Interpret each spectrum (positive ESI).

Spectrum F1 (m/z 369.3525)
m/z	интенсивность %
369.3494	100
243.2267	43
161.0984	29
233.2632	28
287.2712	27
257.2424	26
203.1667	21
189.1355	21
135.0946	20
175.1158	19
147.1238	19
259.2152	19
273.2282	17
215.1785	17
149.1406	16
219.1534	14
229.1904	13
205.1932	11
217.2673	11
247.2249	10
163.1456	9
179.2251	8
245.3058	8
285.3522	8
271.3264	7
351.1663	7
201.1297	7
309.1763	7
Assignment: Unassigned. Elutes at 1798 s.

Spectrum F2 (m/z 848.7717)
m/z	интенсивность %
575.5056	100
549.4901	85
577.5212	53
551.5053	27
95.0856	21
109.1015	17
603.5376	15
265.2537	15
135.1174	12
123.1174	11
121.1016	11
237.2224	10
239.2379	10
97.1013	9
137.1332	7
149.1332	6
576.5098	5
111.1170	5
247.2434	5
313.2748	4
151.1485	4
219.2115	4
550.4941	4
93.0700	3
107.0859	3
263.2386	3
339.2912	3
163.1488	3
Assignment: Level 3: TG 50:2 | C53H98O6 | [M+NH4]+. Sum composition; the individual chains are not resolved. Elutes at 1652 s.
Peaks: 95.0856 C7H11+; 97.1013 C7H13+; 109.1015 C8H13+; 111.1170 C8H15+; 121.1016 C9H13+; 123.1174 C9H15+; 135.1174 C10H15+; 137.1332 C10H17+; 149.1332 C11H17+; 237.2224 C16H29O+; 239.2379 C16H31O+; 247.2434 C18H31+; 265.2537 C18H33O+; 313.2748 C19H37O3+; 549.4901 C35H65O4+; 551.5053 C35H67O4+; 575.5056 C37H67O4+; 577.5212 C37H69O4+; 603.5376 C39H71O4+

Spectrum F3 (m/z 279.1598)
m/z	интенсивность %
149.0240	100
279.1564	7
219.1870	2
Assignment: Likely formula C16H22O4 ([M+H]+, ion C16H23O4+). Class: Benzene and substituted derivatives. Estimated probability 0.90. Elutes at 1841 s.
Structure candidates for C16H22O4 [M+H]+, most likely first: Diisobutyl phthalate, CC(C)COC(=O)c1ccccc1C(=O)OCC(C)C 0.30; Dibutyl phthalate, CCCCOC(=O)c1ccccc1C(=O)OCCCC 0.08; Octyl hydrogen phthalate, CCCCCCCCOC(=O)c1ccccc1C(=O)O 0.06; something else 0.56
Peaks: 149.0240 C8H5O3+

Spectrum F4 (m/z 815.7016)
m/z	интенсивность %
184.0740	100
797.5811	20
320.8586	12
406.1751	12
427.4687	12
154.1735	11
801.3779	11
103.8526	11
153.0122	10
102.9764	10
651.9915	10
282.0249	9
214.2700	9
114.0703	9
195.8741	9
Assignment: SM 42:1;O2, C47H95N2O6P, [M+H]+; sphingomyelin by its class-specific fragments. Only the total of carbons and double bonds is known. Elutes at 1440 s.
Peaks: 184.0740 C5H15NO4P+

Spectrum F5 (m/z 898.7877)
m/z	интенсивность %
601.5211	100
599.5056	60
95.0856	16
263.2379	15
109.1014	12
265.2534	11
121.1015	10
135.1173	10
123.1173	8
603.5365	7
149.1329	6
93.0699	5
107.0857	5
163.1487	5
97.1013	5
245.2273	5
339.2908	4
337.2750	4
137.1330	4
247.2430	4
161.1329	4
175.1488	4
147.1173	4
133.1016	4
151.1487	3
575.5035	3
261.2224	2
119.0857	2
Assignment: Lipid: TG 54:5 (C57H100O6, [M+NH4]+). Elutes at 1631 s.
Peaks: 93.0699 C7H9+; 95.0856 C7H11+; 97.1013 C7H13+; 107.0857 C8H11+; 109.1014 C8H13+; 121.1015 C9H13+; 123.1173 C9H15+; 135.1173 C10H15+; 137.1330 C10H17+; 149.1329 C11H17+; 163.1487 C12H19+; 245.2273 C18H29+; 263.2379 C18H31O+; 265.2534 C18H33O+; 337.2750 C21H37O3+; 339.2908 C21H39O3+; 599.5056 C39H67O4+; 601.5211 C39H69O4+; 603.5365 C39H71O4+

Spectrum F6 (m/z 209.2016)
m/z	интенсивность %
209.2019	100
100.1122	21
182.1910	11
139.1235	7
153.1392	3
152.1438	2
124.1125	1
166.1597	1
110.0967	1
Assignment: Likely formula C13H24N2 ([M+H]+, ion C13H25N2+). Estimated probability 0.82. Elutes at 1572 s.
Peaks: 100.1122 C6H14N+; 124.1125 C8H14N+ (loss of C5H11N); 139.1235 C8H15N2+ (loss of C5H10); 152.1438 C10H18N+ (loss of C3H7N); 153.1392 C9H17N2+ (loss of C4H8); 166.1597 C11H20N+ (loss of C2H5N); 182.1910 C12H24N+ (loss of HCN); 209.2019 C13H25N2+ (precursor)

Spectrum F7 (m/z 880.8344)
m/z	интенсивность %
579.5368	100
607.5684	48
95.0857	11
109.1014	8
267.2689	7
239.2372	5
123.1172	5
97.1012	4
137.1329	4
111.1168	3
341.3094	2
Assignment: [M+NH4]+ of TG 52:0, C55H106O6 (rule-based lipid annotation). Elutes at 1747 s.
Peaks: 95.0857 C7H11+; 97.1012 C7H13+; 109.1014 C8H13+; 123.1172 C9H15+; 239.2372 C16H31O+; 267.2689 C18H35O+; 579.5368 C37H71O4+; 607.5684 C39H75O4+

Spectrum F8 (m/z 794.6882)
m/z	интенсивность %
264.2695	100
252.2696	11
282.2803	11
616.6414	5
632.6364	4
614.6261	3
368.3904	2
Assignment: Likely formula C48H93NO8 ([M+H-H2O]+, ion C48H92NO7+). Class: Sphingolipids. Estimated probability 0.99. Elutes at 1458 s.
Peaks: 252.2696 C17H34N+; 264.2695 C18H34N+; 282.2803 C18H36NO+; 616.6414 C42H82NO+

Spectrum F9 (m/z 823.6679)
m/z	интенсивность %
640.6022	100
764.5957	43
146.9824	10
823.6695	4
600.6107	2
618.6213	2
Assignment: Likely formula C46H93N2O6P ([M+Na]+, ion C46H93N2NaO6P+). Class: Sphingolipids. Estimated probability 0.92. Elutes at 1418 s.
Peaks: 146.9824 C2H5NaO4P+; 640.6022 C41H79NNaO2+; 764.5957 C43H84NNaO6P+ (loss of C3H9N); 823.6695 C46H93N2NaO6P+ (precursor)

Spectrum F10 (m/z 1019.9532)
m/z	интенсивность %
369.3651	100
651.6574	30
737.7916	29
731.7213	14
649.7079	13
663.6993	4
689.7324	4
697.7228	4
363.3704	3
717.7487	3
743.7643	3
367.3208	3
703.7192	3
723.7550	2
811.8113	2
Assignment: No confident match or formula. Elutes at 1738 s.

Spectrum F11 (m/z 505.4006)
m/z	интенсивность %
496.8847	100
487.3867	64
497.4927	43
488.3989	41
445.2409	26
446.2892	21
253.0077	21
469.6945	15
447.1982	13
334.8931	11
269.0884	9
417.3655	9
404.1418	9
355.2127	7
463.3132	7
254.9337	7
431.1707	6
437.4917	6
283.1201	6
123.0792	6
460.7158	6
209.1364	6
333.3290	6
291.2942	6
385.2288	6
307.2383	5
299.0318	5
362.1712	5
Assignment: No confident match or formula. Elutes at 1603 s.

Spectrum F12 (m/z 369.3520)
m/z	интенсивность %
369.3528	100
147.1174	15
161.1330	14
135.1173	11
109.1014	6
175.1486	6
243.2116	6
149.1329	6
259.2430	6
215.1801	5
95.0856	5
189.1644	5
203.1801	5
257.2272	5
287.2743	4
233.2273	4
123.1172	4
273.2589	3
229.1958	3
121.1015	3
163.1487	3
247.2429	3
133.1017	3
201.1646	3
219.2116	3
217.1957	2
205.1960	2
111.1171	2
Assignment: Composition C27H45+; not identified further. Class: Steroids and steroid derivatives. Estimated probability 1.00. Elutes at 1663 s.
Peaks: 95.0856 C7H11+; 109.1014 C8H13+; 111.1171 C8H15+; 121.1015 C9H13+; 123.1172 C9H15+; 133.1017 C10H13+; 135.1173 C10H15+; 147.1174 C11H15+; 149.1329 C11H17+; 161.1330 C12H17+; 163.1487 C12H19+; 175.1486 C13H19+; 189.1644 C14H21+; 201.1646 C15H21+; 203.1801 C15H23+; 205.1960 C15H25+; 215.1801 C16H23+; 217.1957 C16H25+; 219.2116 C16H27+; 229.1958 C17H25+; 233.2273 C17H29+; 243.2116 C18H27+; 247.2429 C18H31+; 257.2272 C19H29+; 259.2430 C19H31+; 273.2589 C20H33+ (loss of C7H12); 287.2743 C21H35+ (loss of C6H10); 369.3528 C27H45+ (precursor)

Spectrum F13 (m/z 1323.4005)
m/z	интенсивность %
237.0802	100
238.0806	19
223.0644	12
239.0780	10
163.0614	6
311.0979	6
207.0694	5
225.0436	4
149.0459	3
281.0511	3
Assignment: Unassigned. Elutes at 1502 s.

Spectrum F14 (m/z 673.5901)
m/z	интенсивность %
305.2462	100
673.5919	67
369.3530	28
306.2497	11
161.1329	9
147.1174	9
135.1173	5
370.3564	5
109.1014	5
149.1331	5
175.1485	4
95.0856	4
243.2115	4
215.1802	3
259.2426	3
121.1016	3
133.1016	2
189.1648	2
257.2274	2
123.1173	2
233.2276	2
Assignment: Likely formula C45H78O2 ([M+Na]+, ion C45H78NaO2+). Class: Steroids and steroid derivatives. Estimated probability 0.97. Elutes at 1734 s.
Peaks: 109.1014 C8H13+; 135.1173 C10H15+; 147.1174 C11H15+; 149.1331 C11H17+; 161.1329 C12H17+; 175.1485 C13H19+; 305.2462 C18H34NaO2+; 369.3530 C27H45+; 673.5919 C45H78NaO2+ (precursor)

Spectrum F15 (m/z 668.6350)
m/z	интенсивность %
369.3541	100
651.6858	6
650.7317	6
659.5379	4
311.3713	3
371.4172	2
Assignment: CE 18:1, C45H78O2, [M+NH4]+; cholesteryl ester by its class-specific fragments. Elutes at 1735 s.

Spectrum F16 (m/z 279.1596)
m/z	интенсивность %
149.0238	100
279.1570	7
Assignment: Likely formula C16H22O4 ([M+H]+, ion C16H23O4+). Class: Benzene and substituted derivatives. Estimated probability 0.96. Elutes at 1518 s.
Structure candidates for C16H22O4 [M+H]+, most likely first: Dibutyl phthalate, CCCCOC(=O)c1ccccc1C(=O)OCCCC 0.35; Diisobutyl phthalate, CC(C)COC(=O)c1ccccc1C(=O)OCC(C)C 0.07; Octyl hydrogen phthalate, CCCCCCCCOC(=O)c1ccccc1C(=O)O 0.06; something else 0.52
Peaks: 149.0238 C8H5O3+; 279.1570 C16H23O4+ (precursor)

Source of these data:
Instrument: LTQ Velos ETD
Method: lipidomics LC-MS/MS positive mode
Run type: pooled QC
Dataset: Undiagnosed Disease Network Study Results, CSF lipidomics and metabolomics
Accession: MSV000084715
